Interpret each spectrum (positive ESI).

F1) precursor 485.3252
(95.086,52)(C7H11+) (107.086,33)(C8H11+) (109.101,43)(C8H13+) (119.085,57)(C9H11+) (121.101,37)(C9H13+)
(133.101,36)(C10H13+) (147.117,44)(C11H15+) (159.117,45)(C12H15+) (161.132,41)(C12H17+) (173.132,53)(C13H17+)
(187.148,38)(C14H19+) (189.164,100)(C14H21+) (201.163,38)(C15H21+) (203.180,41)(C15H23+)
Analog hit: Asiatic Acid | CC1CCC2(C(=O)O)CCC3(C)C(=CCC4C5(C)CC(O)C(O)C(C)(CO)C5CCC43C)C2C1C | [M+H-H2O]+ | delta +13.9793 | +O -H2. That gives C30H45O5+. Most simply CH2 oxidized to a carbonyl, position undetermined. The link is tentative. RT 4.4 min.

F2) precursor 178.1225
(58.066,20)(C3H8N+) (59.074,1) (88.021,5) (91.054,13)(C7H7+) (119.049,45)(C8H7O+)
(120.053,1) (121.067,1) (128.951,5) (131.974,2) (145.029,1)
(146.961,2) (155.975,6) (178.123,100)(precursor)
Ion formula C11H16NO+; adduct and structure open. Estimated probability 1.00. RT 4.5 min.
Chance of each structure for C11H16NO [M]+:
  (3-formylphenyl)methyl-trimethylazanium, C[N+](C)(C)Cc1cccc(C=O)c1: 0.34
  (2-formylphenyl)methyl-trimethylazanium, C[N+](C)(C)Cc1ccccc1C=O: 0.27
  trimethyl(phenacyl)azanium, C[N+](C)(C)CC(=O)c1ccccc1: 0.16
  (4-formylphenyl)methyl-trimethylazanium, C[N+](C)(C)Cc1ccc(C=O)cc1: 0.04
  none of these: 0.19

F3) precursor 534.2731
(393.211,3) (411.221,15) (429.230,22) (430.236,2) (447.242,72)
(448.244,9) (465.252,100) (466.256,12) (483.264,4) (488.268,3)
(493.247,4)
Unassigned. RT 4.5 min.

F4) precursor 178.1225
(58.066,16)(C3H8N+) (88.022,4) (91.054,12)(C7H7+) (117.033,1) (119.049,43)(C8H7O+)
(120.052,1) (128.951,2) (146.961,1) (149.984,1) (155.974,6)
(178.123,100)(precursor)
Ion formula C11H16NO+; adduct and structure open. Estimated probability 1.00. RT 4.7 min.
Chance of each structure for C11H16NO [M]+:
  (3-formylphenyl)methyl-trimethylazanium, C[N+](C)(C)Cc1cccc(C=O)c1: 0.34
  (2-formylphenyl)methyl-trimethylazanium, C[N+](C)(C)Cc1ccccc1C=O: 0.27
  trimethyl(phenacyl)azanium, C[N+](C)(C)CC(=O)c1ccccc1: 0.16
  (4-formylphenyl)methyl-trimethylazanium, C[N+](C)(C)Cc1ccc(C=O)cc1: 0.04
  none of these: 0.19

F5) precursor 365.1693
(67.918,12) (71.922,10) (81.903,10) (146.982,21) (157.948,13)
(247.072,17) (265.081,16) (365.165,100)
No confident match or formula. RT 4.7 min.

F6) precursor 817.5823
(105.070,6)(C8H9+) (133.101,7)(C10H13+) (135.117,6)(C10H15+) (145.101,6)(C11H13+) (147.117,6)(C11H15+)
(159.117,23)(C12H15+) (161.132,8)(C12H17+) (173.133,7)(C13H17+) (199.148,6)(C15H19+) (337.252,19)(C24H33O+)
(355.263,100)(C24H35O2+) (356.267,11) (373.274,60)(C24H37O3+) (391.284,17)(C24H39O4+)
Ion formula C48H81O10+; adduct and structure open. Likely class: Steroids and steroid derivatives. Estimated probability 1.00. RT 4.7 min.
Chance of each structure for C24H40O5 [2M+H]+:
  Muricholic acid, CC(CCC(=O)O)C1CCC2C3C(O)C(O)C4CC(O)CCC4(C)C3CCC12C: 0.30
  none of these: 0.70

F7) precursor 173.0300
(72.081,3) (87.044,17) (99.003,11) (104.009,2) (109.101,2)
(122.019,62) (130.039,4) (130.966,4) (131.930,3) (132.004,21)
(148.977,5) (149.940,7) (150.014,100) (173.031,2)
Unassigned. RT 4.8 min.

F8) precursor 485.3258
(95.086,42)(C7H11+) (107.086,26)(C8H11+) (109.101,30)(C8H13+) (111.080,100) (121.101,26)(C9H13+)
(145.101,23)(C11H13+) (149.133,25)(C11H17+) (159.117,37)(C12H15+) (161.132,45)(C12H17+) (173.133,62)(C13H17+)
(175.148,23)(C13H19+) (187.148,29)(C14H19+) (189.164,30)(C14H21+) (201.164,53)(C15H21+)
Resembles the [M+H-H2O]+ spectrum of Asiatic Acid (CC1CCC2(C(=O)O)CCC3(C)C(=CCC4C5(C)CC(O)C(O)C(C)(CO)C5CCC43C)C2C1C, m/z 471.3469); the precursor differs by +O -H2. Ion formula C30H45O5+. The formula is firmer than the structure. RT 4.8 min.

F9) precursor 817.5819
(145.101,2) (159.117,3) (199.148,3) (213.164,5)(C16H21+) (227.144,2)
(227.179,2) (241.195,2) (245.153,3) (319.241,4)(C24H31+) (337.252,6)(C24H33O+)
(355.263,100)(C24H35O2+) (356.267,12) (373.274,42)(C24H37O3+) (374.277,4)
Ion formula C48H81O10+; adduct and structure open. Estimated probability 1.00. RT 5.0 min.
Chance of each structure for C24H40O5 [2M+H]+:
  cholic acid, CC(CCC(=O)O)C1CCC2C3C(O)CC4CC(O)CCC4(C)C3CC(O)C12C: 0.30
  none of these: 0.70

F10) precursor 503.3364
(95.086,87)(C7H11+) (119.086,100)(C9H11+) (121.101,51)(C9H13+) (145.101,57)(C11H13+) (147.117,51)(C11H15+)
(161.132,76)(C12H17+) (173.133,64)(C13H17+) (175.148,75)(C13H19+) (187.148,84)(C14H19+) (189.164,88)(C14H21+)
(201.164,72)(C15H21+) (203.180,74)(C15H23+) (421.308,58) (439.321,85)(C29H43O3+)
Ion C30H47O6+, likely [M+H]+ of C30H46O6; structure open. Estimated probability 0.92. RT 5.0 min.

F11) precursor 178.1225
(58.066,23)(C3H8N+) (88.022,5) (91.054,11)(C7H7+) (95.086,1) (108.024,1)
(119.049,47)(C8H7O+) (120.053,1) (120.837,1) (121.101,1) (128.951,4)
(146.962,2) (149.023,2) (155.975,8) (178.123,100)(precursor)
Ion formula C11H16NO+; adduct and structure open. Estimated probability 1.00. RT 5.0 min.
Chance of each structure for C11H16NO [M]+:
  (3-formylphenyl)methyl-trimethylazanium, C[N+](C)(C)Cc1cccc(C=O)c1: 0.34
  (2-formylphenyl)methyl-trimethylazanium, C[N+](C)(C)Cc1ccccc1C=O: 0.27
  trimethyl(phenacyl)azanium, C[N+](C)(C)CC(=O)c1ccccc1: 0.16
  (4-formylphenyl)methyl-trimethylazanium, C[N+](C)(C)Cc1ccc(C=O)cc1: 0.04
  none of these: 0.19

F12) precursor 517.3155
(95.086,29)(C7H11+) (107.086,37)(C8H11+) (111.080,33) (121.101,33)(C9H13+) (161.133,33)(C12H17+)
(173.132,56)(C13H17+) (175.148,100)(C13H19+) (187.149,44)(C14H19+) (215.144,30)(C15H19O+) (233.154,32)(C15H21O2+)
(407.294,36)(C28H39O2+) (425.307,34) (435.287,43) (453.300,59)(C29H41O4+)
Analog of ilexgeninA (CC1CCC2(C(=O)O)CCC3(C)C(=CCC4C5(C)CCC(O)C(C)(C(=O)O)C5CCC43C)C2C1(C)O); mass difference +13.9793, +O -H2. Ion C30H45O7+, neutral C30H44O7. Most simply CH2 oxidized to a carbonyl, position undetermined. The link is tentative. RT 5.1 min.

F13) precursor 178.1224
(58.066,18)(C3H8N+) (88.021,4) (91.054,11)(C7H7+) (114.948,1) (119.049,48)(C8H7O+)
(128.951,5) (141.958,2) (146.961,1) (155.975,8) (178.123,100)(precursor)
Ion formula C11H16NO+; adduct and structure open. Estimated probability 1.00. RT 5.2 min.
Chance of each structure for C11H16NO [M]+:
  (3-formylphenyl)methyl-trimethylazanium, C[N+](C)(C)Cc1cccc(C=O)c1: 0.34
  (2-formylphenyl)methyl-trimethylazanium, C[N+](C)(C)Cc1ccccc1C=O: 0.27
  trimethyl(phenacyl)azanium, C[N+](C)(C)CC(=O)c1ccccc1: 0.16
  (4-formylphenyl)methyl-trimethylazanium, C[N+](C)(C)Cc1ccc(C=O)cc1: 0.04
  none of these: 0.19

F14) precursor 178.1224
(58.066,20)(C3H8N+) (88.022,4) (91.054,11)(C7H7+) (119.049,46)(C8H7O+) (120.053,1)
(128.951,2) (131.974,1) (137.964,1) (146.961,2) (155.975,8)
(169.822,1) (178.123,100)(precursor)
Ion formula C11H16NO+; adduct and structure open. Estimated probability 1.00. RT 5.4 min.
Chance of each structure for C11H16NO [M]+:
  (3-formylphenyl)methyl-trimethylazanium, C[N+](C)(C)Cc1cccc(C=O)c1: 0.34
  (2-formylphenyl)methyl-trimethylazanium, C[N+](C)(C)Cc1ccccc1C=O: 0.27
  trimethyl(phenacyl)azanium, C[N+](C)(C)CC(=O)c1ccccc1: 0.16
  (4-formylphenyl)methyl-trimethylazanium, C[N+](C)(C)Cc1ccc(C=O)cc1: 0.04
  none of these: 0.19

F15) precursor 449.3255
(85.065,13)(C5H9O+) (107.086,6)(C8H11+) (113.059,13)(C6H9O2+) (133.065,6)(C9H9O+) (147.117,18)(C11H15+)
(159.117,6)(C12H15+) (253.194,48) (271.205,100)(C19H27O+) (289.216,90)(C19H29O2+) (290.219,14)
(373.275,13) (431.315,39)(C27H43O4+) (432.319,5) (449.327,17)(precursor)
Ion formula C27H45O5+; adduct and structure open. Likely class: Steroids and steroid derivatives. Estimated probability 1.00. RT 5.5 min.

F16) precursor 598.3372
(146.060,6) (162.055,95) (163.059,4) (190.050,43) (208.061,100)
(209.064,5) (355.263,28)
Unassigned. RT 5.6 min.

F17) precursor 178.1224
(58.066,20)(C3H8N+) (88.022,4) (91.054,15)(C7H7+) (119.049,51)(C8H7O+) (120.052,1)
(128.951,4) (131.974,1) (146.961,2) (155.974,8) (178.123,100)(precursor)
Ion formula C11H16NO+; adduct and structure open. Estimated probability 1.00. RT 5.6 min.
Chance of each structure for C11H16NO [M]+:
  (3-formylphenyl)methyl-trimethylazanium, C[N+](C)(C)Cc1cccc(C=O)c1: 0.34
  (2-formylphenyl)methyl-trimethylazanium, C[N+](C)(C)Cc1ccccc1C=O: 0.27
  trimethyl(phenacyl)azanium, C[N+](C)(C)CC(=O)c1ccccc1: 0.16
  (4-formylphenyl)methyl-trimethylazanium, C[N+](C)(C)Cc1ccc(C=O)cc1: 0.04
  none of these: 0.19

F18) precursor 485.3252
(55.055,28)(C4H7+) (109.101,50)(C8H13+) (119.085,31)(C9H11+) (135.117,26)(C10H15+) (145.100,24)(C11H13+)
(149.096,100)(C10H13O+) (159.117,28)(C12H15+) (173.132,28)(C13H17+) (175.148,59)(C13H19+) (185.132,40)
(187.148,38)(C14H19+) (199.148,28)(C15H19+) (233.154,26)(C15H21O2+) (439.319,32)(C29H43O3+)
Level 3: related to the [M+H-H2O]+ ion of Asiatic Acid, CC1CCC2(C(=O)O)CCC3(C)C(=CCC4C5(C)CC(O)C(O)C(C)(CO)C5CCC43C)C2C1C, with +O -H2 (+13.9793 Da). That gives C30H45O5+. The formula is firmer than the structure. RT 5.7 min.

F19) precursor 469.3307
(95.085,100)(C7H11+) (107.086,47)(C8H11+) (109.101,46)(C8H13+) (111.080,44)(C7H11O+) (119.085,40)(C9H11+)
(121.101,50)(C9H13+) (133.101,52)(C10H13+) (135.117,45)(C10H15+) (147.117,42)(C11H15+) (149.133,48)(C11H17+)
(159.117,52)(C12H15+) (161.132,55)(C12H17+) (187.148,37)(C14H19+) (189.163,40)(C14H21+)
Ion formula C30H45O4+; adduct and structure open. Likely class: Prenol lipids. Estimated probability 1.00. RT 5.7 min.

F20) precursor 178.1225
(58.066,20)(C3H8N+) (59.073,1) (76.885,1) (88.022,5) (91.054,12)(C7H7+)
(119.049,48)(C8H7O+) (120.052,2) (128.950,6) (141.959,1) (146.961,4)
(155.975,7) (178.123,100)(precursor)
Ion formula C11H16NO+; adduct and structure open. Estimated probability 1.00. RT 5.8 min.
Chance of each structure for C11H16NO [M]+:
  (3-formylphenyl)methyl-trimethylazanium, C[N+](C)(C)Cc1cccc(C=O)c1: 0.34
  (2-formylphenyl)methyl-trimethylazanium, C[N+](C)(C)Cc1ccccc1C=O: 0.27
  trimethyl(phenacyl)azanium, C[N+](C)(C)CC(=O)c1ccccc1: 0.16
  (4-formylphenyl)methyl-trimethylazanium, C[N+](C)(C)Cc1ccc(C=O)cc1: 0.04
  none of these: 0.19

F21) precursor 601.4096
(95.086,16)(C7H11+) (107.086,8)(C8H11+) (109.101,10)(C8H13+) (119.086,8)(C9H11+) (121.101,9)(C9H13+)
(133.101,15)(C10H13+) (147.117,9)(C11H15+) (163.148,10)(C12H19+) (187.148,14)(C14H19+) (189.164,32)(C14H21+)
(191.179,45)(C14H23+) (201.164,15)(C15H21+) (203.180,100)(C15H23+) (393.351,12)(C29H45+)
Ion formula C36H57O7+; adduct and structure open. Likely class: Prenol lipids. Estimated probability 0.99. RT 6.0 min.
Chance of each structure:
  CC1(C)CCC2(C(=O)OC3OC(CO)C(O)C(O)C3O)CCC3(C)C(=CCC4C5(C)CCC(O)C(C)(C)C5CCC43C)C2C1 as [M+H-H2O]+: 0.26
  Vitalboside A, CC1(C)CCC2(C(=O)O)CCC3(C)C(=CCC4C5(C)CCC(OC6OC(CO)C(O)C(O)C6O)C(C)(C)C5CCC43C)C2C1 as [M+H-H2O]+: 0.03
  CC1(C)CCC2(C(=O)O)C(O)CC3(C)C(=CCC4C5(C)CCC(OC(=O)CC(C)(C)C(=O)O)C(C)(C)C5CCC43C)C2C1 as [M+H]+: 0.03
  none of these: 0.68

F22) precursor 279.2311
(57.070,6)(C4H9+) (67.054,69)(C5H7+) (69.070,7)(C5H9+) (80.948,54) (81.070,100)(C6H9+)
(95.086,79)(C7H11+) (107.966,7) (109.101,48)(C8H13+) (121.101,6)(C9H13+) (123.117,26)(C9H15+)
(137.132,7)(C10H17+) (149.023,44) (173.132,8) (279.232,23)(precursor)
Ion formula C18H31O2+; adduct and structure open. Likely class: Fatty Acyls. Estimated probability 1.00. RT 6.1 min.

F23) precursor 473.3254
(95.086,39)(C7H11+) (107.086,29)(C8H11+) (109.101,27)(C8H13+) (119.086,27)(C9H11+) (121.101,33)(C9H13+)
(135.117,29)(C10H15+) (149.133,37)(C11H17+) (173.133,26)(C13H17+) (175.148,87)(C13H19+) (177.164,56)(C13H21+)
(187.148,38)(C14H19+) (189.164,35)(C14H21+) (193.159,100)(C13H21O+) (409.308,40)
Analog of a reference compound (C=C(C)C1CCC2(C(=O)O)CCC3(C)C(CCC4C5(C)CCC(=O)C(C)(C)C5C(O)CC43C)C12); mass difference +1.9793, +O -CH2. So [M+H]+ of C29H44O5. The formula is firmer than the structure. RT 6.1 min.

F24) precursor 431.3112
(60.045,16)(C2H6NO+) (83.086,6)(C6H11+) (88.039,5)(C3H6NO2+) (97.101,5)(C7H13+) (106.050,56)(C3H8NO3+)
(116.034,14)(C4H6NO3+) (145.061,100)(C5H9N2O3+) (163.072,9)(C5H11N2O4+) (233.226,6)(C17H29+) (280.263,20)(C18H34NO+)
(298.273,24)(C18H36NO2+) (326.268,28)(C19H36NO3+) (395.291,11)(C22H39N2O4+) (413.301,21)(C22H41N2O5+)
Ion C22H43N2O6+, likely [M+H]+ of C22H42N2O6; structure open. Likely class: Carboxylic acids and derivatives. Estimated probability 0.99. RT 6.2 min.
Chance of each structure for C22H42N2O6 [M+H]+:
  N-3-hydroxy-13-methyl-hexadecanoyl glycyl-serine, CC(C)CCCCCCCCCCCC(O)CC(=O)NCC(=O)NC(CO)C(=O)O: 0.30
  CCCCCCCCCCCCCCC(O)CC(=O)NCC(=O)NC(CO)C(=O)O (in silico): 0.03
  CCCC(C)CCCCCCCCCC(O)CC(=O)NCC(=O)NC(CO)C(=O)O: 0.03
  none of these: 0.64

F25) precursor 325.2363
(69.070,10)(C5H9+) (81.070,11)(C6H9+) (85.101,6)(C6H13+) (95.085,7)(C7H11+) (109.101,8)(C8H13+)
(111.968,24) (115.094,5) (119.085,6)(C9H11+) (121.101,12)(C9H13+) (129.979,6)
(195.138,9)(C12H19O2+) (279.232,48)(C18H31O2+) (307.226,100)(C19H31O3+)
Ion C19H33O4+, likely [M+H]+ of C19H32O4; structure open. Estimated probability 0.93. RT 6.2 min.

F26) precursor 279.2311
(67.055,72)(C5H7+) (69.070,10)(C5H9+) (80.948,10) (81.070,100)(C6H9+) (93.070,9)(C7H9+)
(95.085,94)(C7H11+) (107.085,10)(C8H11+) (109.101,34)(C8H13+) (121.101,9)(C9H13+) (123.117,20)(C9H15+)
(137.133,14)(C10H17+) (149.023,8) (173.133,8) (279.232,21)(precursor)
Ion formula C18H31O2+; adduct and structure open. Likely class: Fatty Acyls. Estimated probability 1.00. RT 6.3 min.

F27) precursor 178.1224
(58.066,20)(C3H8N+) (59.073,1) (88.022,5) (91.054,13)(C7H7+) (119.049,49)(C8H7O+)
(120.053,1) (128.951,5) (131.975,1) (146.961,1) (155.975,8)
(178.123,100)(precursor)
Ion formula C11H16NO+; adduct and structure open. Estimated probability 1.00. RT 6.3 min.
Chance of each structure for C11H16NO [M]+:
  (3-formylphenyl)methyl-trimethylazanium, C[N+](C)(C)Cc1cccc(C=O)c1: 0.34
  (2-formylphenyl)methyl-trimethylazanium, C[N+](C)(C)Cc1ccccc1C=O: 0.27
  trimethyl(phenacyl)azanium, C[N+](C)(C)CC(=O)c1ccccc1: 0.16
  (4-formylphenyl)methyl-trimethylazanium, C[N+](C)(C)Cc1ccc(C=O)cc1: 0.04
  none of these: 0.19

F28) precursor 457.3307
(95.085,39)(C7H11+) (109.101,29)(C8H13+) (119.085,27)(C9H11+) (121.101,28)(C9H13+) (147.117,27)(C11H15+)
(149.096,100)(C10H13O+) (161.132,33)(C12H17+) (173.133,33)(C13H17+) (175.148,37)(C13H19+) (177.164,39)(C13H21+)
(187.148,33)(C14H19+) (189.164,38)(C14H21+) (393.315,32)(C28H41O+) (411.325,33)(C28H43O2+)
Level 3: related to the [M+H]+ ion of Betulonic acid, C=C(C)C1CCC2(C(=O)O)CCC3(C)C(CCC4C5(C)CCC(=O)C(C)(C)C5CCC43C)C12, with +O -CH2 (+1.9793 Da). Likely C29H44O4, observed as [M+H]+. The scaffold is a hypothesis. RT 6.4 min.

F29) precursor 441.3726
(81.070,54)(C6H9+) (90.976,47) (95.085,100)(C7H11+) (107.085,59)(C8H11+) (109.101,84)(C8H13+)
(119.086,49)(C9H11+) (121.101,52)(C9H13+) (133.101,45)(C10H13+) (161.132,68)(C12H17+) (175.148,45)(C13H19+)
(177.164,51)(C13H21+) (201.165,51)(C15H21+) (203.180,61)(C15H23+) (217.195,60)(C16H25+)
Ion formula C30H49O2+; adduct and structure open. Likely class: Prenol lipids. Estimated probability 1.00. RT 6.4 min.

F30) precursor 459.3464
(95.086,25)(C7H11+) (119.086,23)(C9H11+) (121.101,25)(C9H13+) (145.101,20)(C11H13+) (161.132,19)(C12H17+)
(173.132,25)(C13H17+) (175.148,20)(C13H19+) (177.164,100)(C13H21+) (187.148,36)(C14H19+) (201.164,37)(C15H21+)
(203.179,20)(C15H23+) (233.154,26)(C15H21O2+) (247.169,38)(C16H23O2+) (441.337,18)(C29H45O3+)
Ion C29H47O4+, likely [M+H]+ of C29H46O4; structure open. Likely class: Prenol lipids. Estimated probability 0.98. RT 6.4 min.

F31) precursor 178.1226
(58.066,22)(C3H8N+) (59.073,1) (88.022,4) (91.054,14)(C7H7+) (95.085,1)
(119.049,51)(C8H7O+) (120.053,1) (128.951,4) (137.965,1) (146.961,4)
(155.974,5) (178.123,100)(precursor)
Ion formula C11H16NO+; adduct and structure open. Estimated probability 1.00. RT 6.5 min.
Chance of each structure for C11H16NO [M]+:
  (3-formylphenyl)methyl-trimethylazanium, C[N+](C)(C)Cc1cccc(C=O)c1: 0.34
  (2-formylphenyl)methyl-trimethylazanium, C[N+](C)(C)Cc1ccccc1C=O: 0.27
  trimethyl(phenacyl)azanium, C[N+](C)(C)CC(=O)c1ccccc1: 0.16
  (4-formylphenyl)methyl-trimethylazanium, C[N+](C)(C)Cc1ccc(C=O)cc1: 0.04
  none of these: 0.19

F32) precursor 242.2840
(57.070,36)(C4H9+) (58.074,1) (69.070,1) (71.086,31)(C5H11+) (80.948,1)
(85.101,18)(C6H13+) (131.974,4) (141.959,1) (159.969,5) (177.980,3)
(242.284,100)(precursor)
Ion formula C16H36N+; adduct and structure open. Likely class: Organonitrogen compounds. Estimated probability 1.00. RT 6.5 min.

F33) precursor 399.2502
(55.055,40)(C4H7+) (57.070,85)(C4H9+ from *CCCC) (59.050,8)(C3H7O+) (71.086,12)(C5H11+) (83.086,50)(C6H11+)
(85.101,9)(C6H13+) (101.096,40)(C6H13O+ from *CCOCCCC) (129.055,15)(C6H9O3+) (143.010,11)(C2H8O5P+) (147.066,9)(C6H11O4+)
(161.132,12)(C12H17+) (199.073,100)(C6H16O5P+) (299.162,28)(C12H28O6P+ from *OP(=O)(OCCOCCCC)OCCOCCCC) (399.250,12)(precursor)
C18H39O7P, seen as [M+H]+; assigned to Tri(butoxyethyl)phosphate, CCCCOCCOP(=O)(OCCOCCCC)OCCOCCCC. Likely class: Organic phosphoric acids and derivatives. Estimated probability 0.94. RT 6.7 min.
Chance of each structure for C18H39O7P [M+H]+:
  Tri(butoxyethyl)phosphate, CCCCOCCOP(=O)(OCCOCCCC)OCCOCCCC: 0.94
  none of these: 0.06

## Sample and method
Organism or sample type: Mus musculus
Mass spectrometer: Q Exactive
Preparation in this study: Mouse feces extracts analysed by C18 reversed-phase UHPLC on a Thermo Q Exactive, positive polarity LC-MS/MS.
Run details: material: feces; medium: normal chow diet; genotype: wild type
Project: SEED - Fpr1
